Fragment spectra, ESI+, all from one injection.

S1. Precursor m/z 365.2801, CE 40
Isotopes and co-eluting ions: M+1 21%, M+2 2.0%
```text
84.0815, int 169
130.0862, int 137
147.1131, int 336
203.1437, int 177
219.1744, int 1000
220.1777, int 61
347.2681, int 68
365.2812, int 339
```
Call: Ion C21H37N2O3+, likely [M+H]+ of C21H36N2O3; structure open. Confidence 0.96. Observed at 212 s.
Candidates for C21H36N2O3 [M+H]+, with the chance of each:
- CC(C)(C)c1cc(CNCCCCC(N)C(=O)O)cc(C(C)(C)C)c1O (in silico) (20%)
- not listed (80%)
Assigned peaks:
- 365.2812: C21H37N2O3+ (precursor)
- 219.1744: C15H23O+
- 203.1437: C14H19O+
- 147.1131: C6H15N2O2+
- 130.0862: C6H12NO2+
- 84.0815: C5H10N+

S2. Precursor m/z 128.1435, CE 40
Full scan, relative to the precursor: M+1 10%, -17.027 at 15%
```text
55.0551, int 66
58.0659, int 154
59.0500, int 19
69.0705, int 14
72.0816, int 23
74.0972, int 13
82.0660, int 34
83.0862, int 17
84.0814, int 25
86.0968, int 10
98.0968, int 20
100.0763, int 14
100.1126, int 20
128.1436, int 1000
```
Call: Composition C8H18N+; not identified further. Confidence 1.00. Observed at 212 s.
Assigned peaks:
- 128.1436: C8H18N+ (precursor)
- 100.1126: C6H14N+
- 98.0968: C6H12N+
- 86.0968: C5H12N+
- 84.0814: C5H10N+
- 83.0862: C6H11+
- 74.0972: C4H12N+
- 72.0816: C4H10N+
- 69.0705: C5H9+
- 58.0659: C3H8N+
- 55.0551: C4H7+

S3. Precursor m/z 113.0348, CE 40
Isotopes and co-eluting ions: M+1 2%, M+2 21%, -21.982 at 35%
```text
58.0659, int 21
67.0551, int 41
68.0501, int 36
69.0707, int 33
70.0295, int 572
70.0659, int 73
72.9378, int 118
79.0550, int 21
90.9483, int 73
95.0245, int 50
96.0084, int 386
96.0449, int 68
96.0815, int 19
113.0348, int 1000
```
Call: Ion C4H5N2O2+, likely [M+H]+ of C4H4N2O2; structure open. Confidence 0.98. Observed at 212 s.
Candidates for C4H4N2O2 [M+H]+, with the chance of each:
- Uracil, O=c1cc[nH]c(=O)[nH]1 (38%)
- not listed (62%)
Assigned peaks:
- 113.0348: C4H5N2O2+ (precursor)
- 96.0084: C4H2NO2+
- 95.0245: C4H3N2O+
- 70.0295: C3H4NO+

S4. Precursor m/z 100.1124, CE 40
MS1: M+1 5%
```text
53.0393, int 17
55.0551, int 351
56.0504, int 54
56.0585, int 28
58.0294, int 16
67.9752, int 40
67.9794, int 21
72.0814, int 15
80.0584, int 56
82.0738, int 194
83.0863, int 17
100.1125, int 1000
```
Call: Ion C6H14N+, likely [M+H]+ of C6H13N; structure open. Confidence 0.97. Observed at 213 s.
Candidates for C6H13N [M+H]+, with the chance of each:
- Hexamethyleneimine, C1CCCNCC1 (7%)
- Cyclohexylamine, NC1CCCCC1 (5%)
- CC1CCCCN1 (5%)
- not listed (83%)
Assigned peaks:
- 100.1125: C6H14N+ (precursor)
- 83.0863: C6H11+
- 72.0814: C4H10N+
- 56.0504: C3H6N+
- 55.0551: C4H7+
- 53.0393: C4H5+

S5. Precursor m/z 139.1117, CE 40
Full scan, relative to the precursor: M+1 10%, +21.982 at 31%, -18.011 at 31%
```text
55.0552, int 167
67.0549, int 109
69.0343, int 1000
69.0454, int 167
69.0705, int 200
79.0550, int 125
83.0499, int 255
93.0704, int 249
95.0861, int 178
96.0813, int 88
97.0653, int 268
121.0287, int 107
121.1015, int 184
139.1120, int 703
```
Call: [M+H]+ of C9H14O. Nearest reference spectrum Isophorone, CC1=CC(=O)CC(C)(C)C1; the fit is partial, so an isomer is as likely. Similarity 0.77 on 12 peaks. Observed at 214 s.
Assigned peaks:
- 139.1120: C9H15O+ (precursor)
- 121.1015: C9H13+
- 97.0653: C6H9O+
- 95.0861: C7H11+
- 93.0704: C7H9+
- 83.0499: C5H7O+
- 79.0550: C6H7+
- 69.0343: C4H5O+
- 55.0552: C4H7+

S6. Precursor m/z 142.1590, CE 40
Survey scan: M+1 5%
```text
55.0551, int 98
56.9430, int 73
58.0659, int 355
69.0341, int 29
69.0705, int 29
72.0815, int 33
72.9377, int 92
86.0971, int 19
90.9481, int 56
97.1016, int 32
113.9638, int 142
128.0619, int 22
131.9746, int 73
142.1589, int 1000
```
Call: Composition C9H20N+; not identified further. Confidence 0.98. Observed at 214 s.
Assigned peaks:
- 142.1589: C9H20N+ (precursor)
- 97.1016: C7H13+
- 86.0971: C5H12N+
- 72.0815: C4H10N+
- 69.0705: C5H9+
- 58.0659: C3H8N+
- 55.0551: C4H7+

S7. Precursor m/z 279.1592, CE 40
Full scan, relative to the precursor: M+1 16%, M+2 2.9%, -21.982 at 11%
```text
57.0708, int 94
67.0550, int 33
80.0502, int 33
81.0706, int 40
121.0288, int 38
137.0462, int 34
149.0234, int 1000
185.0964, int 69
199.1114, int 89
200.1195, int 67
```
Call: Formula C16H22O4, ion [M+H]+. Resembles Dibutyl phthalate (CCCCOC(=O)c1ccccc1C(=O)OCCCC) but not peak for peak; possibly an isomer. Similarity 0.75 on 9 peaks. Observed at 215 s.
Assigned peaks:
- 149.0234: C8H5O3+
- 121.0288: C7H5O2+
- 81.0706: C6H9+
- 67.0550: C5H7+
- 57.0708: C4H9+

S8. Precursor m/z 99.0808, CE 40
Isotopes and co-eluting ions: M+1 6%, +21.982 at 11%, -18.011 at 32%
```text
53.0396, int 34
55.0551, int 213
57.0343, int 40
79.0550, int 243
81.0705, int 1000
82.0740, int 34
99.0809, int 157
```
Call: Composition C6H11O+; not identified further. Confidence 1.00. Observed at 215 s.
Assigned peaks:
- 99.0809: C6H11O+ (precursor)
- 81.0705: C6H9+
- 55.0551: C4H7+

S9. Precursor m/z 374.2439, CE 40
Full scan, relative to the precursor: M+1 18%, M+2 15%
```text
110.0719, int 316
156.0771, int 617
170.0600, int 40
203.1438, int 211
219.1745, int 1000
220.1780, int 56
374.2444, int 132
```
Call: Ion C21H32N3O3+, likely [M+H]+ of C21H31N3O3; structure open. Confidence 0.98. Observed at 216 s.
Candidates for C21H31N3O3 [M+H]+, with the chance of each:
- CC(C)(C)c1cc(CNC(Cc2cnc[nH]2)C(=O)O)cc(C(C)(C)C)c1O (in silico) (20%)
- not listed (80%)
Assigned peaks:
- 374.2444: C21H32N3O3+ (precursor)
- 219.1745: C15H23O+
- 203.1438: C14H19O+
- 170.0600: C11H8NO+
- 156.0771: C6H10N3O2+
- 110.0719: C5H8N3+

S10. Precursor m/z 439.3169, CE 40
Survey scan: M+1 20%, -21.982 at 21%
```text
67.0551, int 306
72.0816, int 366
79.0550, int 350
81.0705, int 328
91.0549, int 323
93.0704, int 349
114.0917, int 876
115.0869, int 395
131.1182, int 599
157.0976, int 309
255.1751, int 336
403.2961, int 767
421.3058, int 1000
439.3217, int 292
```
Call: Ion C24H43N2O5+, likely [M+H]+ of C24H42N2O5; structure open. Confidence 0.86. Observed at 216 s.
Assigned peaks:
- 439.3217: C24H43N2O5+ (precursor)
- 421.3058: C24H41N2O4+
- 403.2961: C24H39N2O3+
- 157.0976: C7H13N2O2+
- 131.1182: C6H15N2O+
- 115.0869: C5H11N2O+
- 114.0917: C6H12NO+
- 93.0704: C7H9+
- 91.0549: C7H7+
- 81.0705: C6H9+
- 79.0550: C6H7+
- 72.0816: C4H10N+
- 67.0551: C5H7+

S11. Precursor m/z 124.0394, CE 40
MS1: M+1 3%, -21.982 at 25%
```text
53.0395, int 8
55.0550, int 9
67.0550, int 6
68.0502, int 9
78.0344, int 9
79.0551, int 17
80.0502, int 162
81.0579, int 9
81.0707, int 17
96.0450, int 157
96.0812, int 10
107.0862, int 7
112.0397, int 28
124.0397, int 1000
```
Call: Neutral formula C6H5NO2 ([M+H]+); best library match nicotinic acid, SMILES c1ncccc1C(=O)O. Could also be Isonicotinic acid (O=C(O)c1ccncc1). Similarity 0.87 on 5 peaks. Observed at 216 s.
Assigned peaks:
- 124.0397: C6H6NO2+ (precursor)
- 96.0450: C5H6NO+
- 80.0502: C5H6N+
- 78.0344: C5H4N+
- 68.0502: C4H6N+
- 53.0395: C4H5+

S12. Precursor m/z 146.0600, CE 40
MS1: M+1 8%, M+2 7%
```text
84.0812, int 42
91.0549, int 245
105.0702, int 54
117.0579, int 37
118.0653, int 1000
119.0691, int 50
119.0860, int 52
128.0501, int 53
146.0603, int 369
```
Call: Composition C9H8NO+; not identified further. Confidence 1.00. Observed at 217 s.
Assigned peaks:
- 146.0603: C9H8NO+ (precursor)
- 128.0501: C9H6N+
- 118.0653: C8H8N+
- 91.0549: C7H7+

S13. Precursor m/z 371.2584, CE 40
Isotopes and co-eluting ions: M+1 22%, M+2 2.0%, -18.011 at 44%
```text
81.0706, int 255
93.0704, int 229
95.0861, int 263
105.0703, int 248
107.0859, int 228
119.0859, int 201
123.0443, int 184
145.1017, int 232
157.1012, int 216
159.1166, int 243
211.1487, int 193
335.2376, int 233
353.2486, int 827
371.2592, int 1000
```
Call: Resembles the [M+H-H2O]+ spectrum of Gitoxigenin (CC12CCC(O)CC1CCC1C2CCC2(C)C(C3=CC(=O)OC3)C(O)CC12O, m/z 373.2373); the precursor differs by +CH2 -O. Ion formula C24H35O3+. The formula is firmer than the structure. Observed at 218 s.
Assigned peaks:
- 371.2592: C24H35O3+ (precursor)
- 353.2486: C24H33O2+
- 335.2376: C24H31O+
- 211.1487: C16H19+
- 159.1166: C12H15+
- 157.1012: C12H13+
- 145.1017: C11H13+
- 119.0859: C9H11+
- 107.0859: C8H11+
- 105.0703: C8H9+
- 95.0861: C7H11+
- 93.0704: C7H9+
- 81.0706: C6H9+

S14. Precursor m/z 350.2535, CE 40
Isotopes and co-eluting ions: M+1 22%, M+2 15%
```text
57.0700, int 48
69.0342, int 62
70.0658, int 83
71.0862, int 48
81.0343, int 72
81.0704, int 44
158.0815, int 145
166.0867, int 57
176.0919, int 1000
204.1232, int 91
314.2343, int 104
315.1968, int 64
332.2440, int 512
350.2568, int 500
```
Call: Ion C17H36NO6+, likely [M+H]+ of C17H35NO6; structure open. Confidence 0.77. Observed at 218 s.
Candidates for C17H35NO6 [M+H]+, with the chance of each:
- CCCCCCCCOCCCN1C(O)C(O)C(O)C(O)C1CO (in silico) (10%)
- not listed (90%)
Assigned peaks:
- 350.2568: C17H36NO6+ (precursor)
- 332.2440: C17H34NO5+
- 314.2343: C17H32NO4+
- 204.1232: C9H18NO4+
- 176.0919: C7H14NO4+
- 166.0867: C9H12NO2+
- 158.0815: C7H12NO3+
- 81.0704: C6H9+
- 81.0343: C5H5O+
- 71.0862: C5H11+
- 70.0658: C4H8N+
- 69.0342: C4H5O+
- 57.0700: C4H9+

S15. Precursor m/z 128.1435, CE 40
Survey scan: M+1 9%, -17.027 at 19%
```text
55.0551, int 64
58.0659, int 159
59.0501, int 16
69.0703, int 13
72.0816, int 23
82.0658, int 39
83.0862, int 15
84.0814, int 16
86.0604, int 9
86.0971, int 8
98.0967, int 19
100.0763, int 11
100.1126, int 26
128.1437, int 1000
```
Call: Composition C8H18N+; not identified further. Confidence 1.00. Observed at 219 s.
Assigned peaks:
- 128.1437: C8H18N+ (precursor)
- 100.1126: C6H14N+
- 98.0967: C6H12N+
- 86.0971: C5H12N+
- 84.0814: C5H10N+
- 83.0862: C6H11+
- 72.0816: C4H10N+
- 69.0703: C5H9+
- 58.0659: C3H8N+
- 55.0551: C4H7+

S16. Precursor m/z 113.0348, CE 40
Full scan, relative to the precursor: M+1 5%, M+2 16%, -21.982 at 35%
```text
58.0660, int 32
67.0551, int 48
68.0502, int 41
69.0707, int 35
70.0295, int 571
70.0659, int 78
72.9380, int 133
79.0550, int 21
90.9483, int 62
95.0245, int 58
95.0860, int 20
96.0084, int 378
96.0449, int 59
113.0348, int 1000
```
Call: Ion C4H5N2O2+, likely [M+H]+ of C4H4N2O2; structure open. Confidence 0.99. Observed at 219 s.
Candidates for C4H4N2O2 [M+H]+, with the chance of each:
- Uracil, O=c1cc[nH]c(=O)[nH]1 (31%)
- not listed (69%)
Assigned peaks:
- 113.0348: C4H5N2O2+ (precursor)
- 96.0084: C4H2NO2+
- 95.0245: C4H3N2O+
- 70.0295: C3H4NO+

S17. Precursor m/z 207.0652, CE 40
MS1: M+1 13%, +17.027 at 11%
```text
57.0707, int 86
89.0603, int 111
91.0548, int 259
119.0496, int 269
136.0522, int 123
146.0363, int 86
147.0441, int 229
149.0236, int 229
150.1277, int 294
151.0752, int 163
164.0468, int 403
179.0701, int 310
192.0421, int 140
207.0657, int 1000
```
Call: Composition C11H11O4+; not identified further. Confidence 1.00. Observed at 219 s.
Assigned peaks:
- 207.0657: C11H11O4+ (precursor)
- 192.0421: C10H8O4+•
- 179.0701: C10H11O3+
- 164.0468: C9H8O3+•
- 151.0752: C9H11O2+
- 149.0236: C8H5O3+
- 147.0441: C9H7O2+
- 146.0363: C9H6O2+•
- 136.0522: C8H8O2+•
- 119.0496: C8H7O+
- 91.0548: C7H7+

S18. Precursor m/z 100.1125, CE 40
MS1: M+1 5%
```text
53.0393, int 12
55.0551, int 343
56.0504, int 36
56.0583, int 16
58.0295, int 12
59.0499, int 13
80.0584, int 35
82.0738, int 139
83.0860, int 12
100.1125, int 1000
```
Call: Ion C6H14N+, likely [M+H]+ of C6H13N; structure open. Confidence 0.99. Observed at 220 s.
Candidates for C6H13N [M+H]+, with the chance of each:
- Hexamethyleneimine, C1CCCNCC1 (7%)
- Cyclohexylamine, NC1CCCCC1 (5%)
- CC1CCCCN1 (5%)
- not listed (83%)
Assigned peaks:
- 100.1125: C6H14N+ (precursor)
- 56.0504: C3H6N+
- 55.0551: C4H7+

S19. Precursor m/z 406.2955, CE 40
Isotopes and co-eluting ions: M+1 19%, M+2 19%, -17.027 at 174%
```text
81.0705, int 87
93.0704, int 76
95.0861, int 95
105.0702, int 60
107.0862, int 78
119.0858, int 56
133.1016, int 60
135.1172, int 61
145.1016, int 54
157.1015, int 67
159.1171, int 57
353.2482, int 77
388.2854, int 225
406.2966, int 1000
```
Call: Composition C24H40NO4+; not identified further. Class: Steroids and steroid derivatives. Confidence 0.99. Observed at 221 s.
Assigned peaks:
- 406.2966: C24H40NO4+ (precursor)
- 388.2854: C24H38NO3+
- 353.2482: C24H33O2+
- 159.1171: C12H15+
- 157.1015: C12H13+
- 145.1016: C11H13+
- 135.1172: C10H15+
- 133.1016: C10H13+
- 119.0858: C9H11+
- 107.0862: C8H11+
- 105.0702: C8H9+
- 95.0861: C7H11+
- 93.0704: C7H9+
- 81.0705: C6H9+

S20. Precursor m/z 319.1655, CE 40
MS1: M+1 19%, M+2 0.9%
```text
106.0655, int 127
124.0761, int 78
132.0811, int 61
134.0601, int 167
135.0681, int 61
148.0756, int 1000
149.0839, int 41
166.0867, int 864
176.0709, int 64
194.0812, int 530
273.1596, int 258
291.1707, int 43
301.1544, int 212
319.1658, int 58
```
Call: Ion C17H23N2O4+, likely [M+H]+ of C17H22N2O4; structure open. Confidence 0.86. Observed at 221 s.
Assigned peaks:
- 319.1658: C17H23N2O4+ (precursor)
- 291.1707: C16H23N2O3+
- 273.1596: C16H21N2O2+
- 194.0812: C10H12NO3+
- 176.0709: C10H10NO2+
- 166.0867: C9H12NO2+
- 148.0756: C9H10NO+
- 134.0601: C8H8NO+
- 132.0811: C9H10N+
- 124.0761: C7H10NO+
- 106.0655: C7H8N+

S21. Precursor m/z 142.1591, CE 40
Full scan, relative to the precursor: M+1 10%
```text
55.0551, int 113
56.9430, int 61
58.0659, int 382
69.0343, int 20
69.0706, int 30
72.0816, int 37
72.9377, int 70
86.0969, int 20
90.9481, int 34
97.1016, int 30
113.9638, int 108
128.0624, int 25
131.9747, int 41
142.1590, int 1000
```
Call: Composition C9H20N+; not identified further. Confidence 0.98. Observed at 222 s.
Assigned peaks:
- 142.1590: C9H20N+ (precursor)
- 97.1016: C7H13+
- 86.0969: C5H12N+
- 72.0816: C4H10N+
- 69.0706: C5H9+
- 58.0659: C3H8N+
- 55.0551: C4H7+

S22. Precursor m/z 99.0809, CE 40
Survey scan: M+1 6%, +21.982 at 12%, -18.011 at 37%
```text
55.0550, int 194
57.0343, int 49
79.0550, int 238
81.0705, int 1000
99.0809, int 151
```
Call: Composition C6H11O+; not identified further. Confidence 1.00. Observed at 222 s.
Assigned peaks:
- 99.0809: C6H11O+ (precursor)
- 81.0705: C6H9+
- 57.0343: C3H5O+
- 55.0550: C4H7+

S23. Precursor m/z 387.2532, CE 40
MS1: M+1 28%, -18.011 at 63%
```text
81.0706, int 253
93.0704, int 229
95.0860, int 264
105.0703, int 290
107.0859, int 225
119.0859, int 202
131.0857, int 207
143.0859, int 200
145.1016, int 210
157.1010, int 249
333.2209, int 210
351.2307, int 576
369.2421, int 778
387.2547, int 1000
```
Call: Composition C24H35O4+; not identified further. Confidence 0.99. Observed at 222 s.
Assigned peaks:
- 387.2547: C24H35O4+ (precursor)
- 369.2421: C24H33O3+
- 157.1010: C12H13+
- 145.1016: C11H13+
- 143.0859: C11H11+
- 131.0857: C10H11+
- 119.0859: C9H11+
- 107.0859: C8H11+
- 105.0703: C8H9+
- 95.0860: C7H11+
- 93.0704: C7H9+
- 81.0706: C6H9+

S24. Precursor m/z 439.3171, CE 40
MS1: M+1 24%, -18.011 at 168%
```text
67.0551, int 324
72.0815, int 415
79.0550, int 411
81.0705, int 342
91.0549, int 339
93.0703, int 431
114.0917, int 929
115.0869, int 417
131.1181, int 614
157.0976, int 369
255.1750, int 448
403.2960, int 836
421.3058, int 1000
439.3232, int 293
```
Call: Ion C24H43N2O5+, likely [M+H]+ of C24H42N2O5; structure open. Confidence 0.86. Observed at 223 s.
Assigned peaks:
- 439.3232: C24H43N2O5+ (precursor)
- 421.3058: C24H41N2O4+
- 403.2960: C24H39N2O3+
- 157.0976: C7H13N2O2+
- 131.1181: C6H15N2O+
- 115.0869: C5H11N2O+
- 114.0917: C6H12NO+
- 93.0703: C7H9+
- 91.0549: C7H7+
- 81.0705: C6H9+
- 79.0550: C6H7+
- 72.0815: C4H10N+
- 67.0551: C5H7+

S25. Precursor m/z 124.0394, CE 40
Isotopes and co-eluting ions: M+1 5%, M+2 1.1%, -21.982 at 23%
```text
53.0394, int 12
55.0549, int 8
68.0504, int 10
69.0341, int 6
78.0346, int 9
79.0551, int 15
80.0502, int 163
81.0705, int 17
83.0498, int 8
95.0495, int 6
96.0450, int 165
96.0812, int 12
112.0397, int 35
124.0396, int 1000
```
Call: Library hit: nicotinic acid; C6H5NO2; [M+H]+; O=C(O)c1cccnc1. Could also be Isonicotinic acid (O=C(O)c1ccncc1). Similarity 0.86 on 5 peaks. Observed at 224 s.
Assigned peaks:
- 124.0396: C6H6NO2+ (precursor)
- 96.0450: C5H6NO+
- 80.0502: C5H6N+
- 78.0346: C5H4N+
- 68.0504: C4H6N+
- 53.0394: C4H5+

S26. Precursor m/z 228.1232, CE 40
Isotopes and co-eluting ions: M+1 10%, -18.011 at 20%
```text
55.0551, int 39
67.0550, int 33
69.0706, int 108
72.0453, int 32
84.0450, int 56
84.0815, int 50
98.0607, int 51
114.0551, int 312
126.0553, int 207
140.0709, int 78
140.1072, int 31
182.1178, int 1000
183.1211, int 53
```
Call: Ion C11H18NO4+, likely [M+H]+ of C11H17NO4; structure open. Confidence 0.96. Observed at 224 s.
Candidates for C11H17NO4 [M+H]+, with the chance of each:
- 2-(2,6-dioxopiperidin-1-yl)-4-methylpentanoic acid, CC(C)CC(C(=O)O)N1C(=O)CCCC1=O (14%)
- 2-(2,6-dioxopiperidin-1-yl)-3-methylpentanoic acid, CCC(C)C(C(=O)O)N1C(=O)CCCC1=O (14%)
- 2-(2,6-dioxopiperidin-1-yl)hexanoic acid, CCCCC(C(=O)O)N1C(=O)CCCC1=O (8%)
- not listed (64%)
Assigned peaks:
- 182.1178: C10H16NO2+
- 140.0709: C7H10NO2+
- 126.0553: C6H8NO2+
- 114.0551: C5H8NO2+
- 98.0607: C5H8NO+
- 84.0815: C5H10N+
- 84.0450: C4H6NO+
- 69.0706: C5H9+

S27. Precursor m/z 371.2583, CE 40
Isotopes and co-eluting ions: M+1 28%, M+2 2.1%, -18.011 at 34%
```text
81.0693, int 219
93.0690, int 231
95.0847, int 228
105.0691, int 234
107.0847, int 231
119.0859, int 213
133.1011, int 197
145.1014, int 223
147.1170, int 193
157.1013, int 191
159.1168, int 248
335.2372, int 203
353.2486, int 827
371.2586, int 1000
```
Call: Composition C24H35O3+; not identified further. Class: Steroids and steroid derivatives. Confidence 1.00. Observed at 225 s.
Assigned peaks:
- 371.2586: C24H35O3+ (precursor)
- 353.2486: C24H33O2+
- 335.2372: C24H31O+
- 159.1168: C12H15+
- 157.1013: C12H13+
- 147.1170: C11H15+
- 145.1014: C11H13+
- 133.1011: C10H13+
- 119.0859: C9H11+
- 81.0693: C6H9+

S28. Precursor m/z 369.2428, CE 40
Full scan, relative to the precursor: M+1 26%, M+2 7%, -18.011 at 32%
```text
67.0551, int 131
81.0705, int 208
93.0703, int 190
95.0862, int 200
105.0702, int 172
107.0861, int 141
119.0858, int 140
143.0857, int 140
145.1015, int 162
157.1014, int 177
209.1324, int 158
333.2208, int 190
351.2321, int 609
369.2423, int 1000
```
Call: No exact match. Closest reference: cholic acid, CC(CCC(=O)O)C1CCC2C3C(O)CC4CC(O)CCC4(C)C3CC(O)C12C ([M+H-2H2O]+ 373.2737), shifted by -4.0313 (-H4). That gives C24H33O3+. Treat the relationship as a lead only. May be an in-source fragment of S23. Observed at 225 s.
Assigned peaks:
- 369.2423: C24H33O3+ (precursor)
- 209.1324: C16H17+
- 157.1014: C12H13+
- 145.1015: C11H13+
- 143.0857: C11H11+
- 119.0858: C9H11+
- 107.0861: C8H11+
- 105.0702: C8H9+
- 95.0862: C7H11+
- 93.0703: C7H9+
- 81.0705: C6H9+
- 67.0551: C5H7+

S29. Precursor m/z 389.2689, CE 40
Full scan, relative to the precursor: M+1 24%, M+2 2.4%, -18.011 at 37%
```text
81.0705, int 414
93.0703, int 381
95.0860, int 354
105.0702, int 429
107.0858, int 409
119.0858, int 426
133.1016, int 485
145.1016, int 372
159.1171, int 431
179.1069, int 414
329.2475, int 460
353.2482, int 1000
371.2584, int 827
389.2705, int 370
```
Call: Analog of 9-acetyl-17-hydroxy-10,14-dimethyl-20-oxahexacyclo[11.9.0.0<2,10>.0<4,9>.0<14, 19>.0<19,21>]docosane (CC(=O)C12CCCCC1CC1C3CC4OC45CC(O)CCC5(C)C3CCC12C); mass difference +1.9793, +O -CH2. So [M+H]+ of C24H36O4. The scaffold is a hypothesis. Observed at 225 s.
Assigned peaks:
- 389.2705: C24H37O4+ (precursor)
- 371.2584: C24H35O3+
- 353.2482: C24H33O2+
- 179.1069: C11H15O2+
- 159.1171: C12H15+
- 145.1016: C11H13+
- 133.1016: C10H13+
- 119.0858: C9H11+
- 107.0858: C8H11+
- 105.0702: C8H9+
- 95.0860: C7H11+
- 93.0703: C7H9+
- 81.0705: C6H9+

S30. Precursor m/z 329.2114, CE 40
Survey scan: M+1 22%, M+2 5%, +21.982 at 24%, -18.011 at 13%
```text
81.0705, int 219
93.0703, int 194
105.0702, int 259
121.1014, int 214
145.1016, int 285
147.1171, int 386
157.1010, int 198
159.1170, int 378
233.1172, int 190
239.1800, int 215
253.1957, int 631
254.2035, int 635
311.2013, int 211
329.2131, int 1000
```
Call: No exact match. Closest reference: a known compound, CC1(C(=O)O)CCCC2(C)C1CCC13CC(CCC21)C1(CO)OC31 ([M+H-H2O]+ 317.2111), shifted by +12.0000 (+C). Ion formula C21H29O3+. The formula is firmer than the structure. Observed at 226 s.
Assigned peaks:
- 329.2131: C21H29O3+ (precursor)
- 311.2013: C21H27O2+
- 254.2035: C19H26+•
- 253.1957: C19H25+
- 159.1170: C12H15+
- 157.1010: C12H13+
- 147.1171: C11H15+
- 145.1016: C11H13+
- 121.1014: C9H13+
- 105.0702: C8H9+
- 93.0703: C7H9+
- 81.0705: C6H9+

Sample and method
Sample origin: Mus musculus
Instrument: ABI Sciex 5600 TripleTOF
Study design: Ovariectomized mice were given irisin or saline, with sham-operated mice as controls, to test effects on bone repair and gut protection. Fecal metabolomics was run on mice.
Run details: material: Feces; treatment: ovariectomy plus saline injection; chromatography: Reversed phase; ACQUITY UPLC BEH C18 (100 x 2.1mm,1.7um)
Data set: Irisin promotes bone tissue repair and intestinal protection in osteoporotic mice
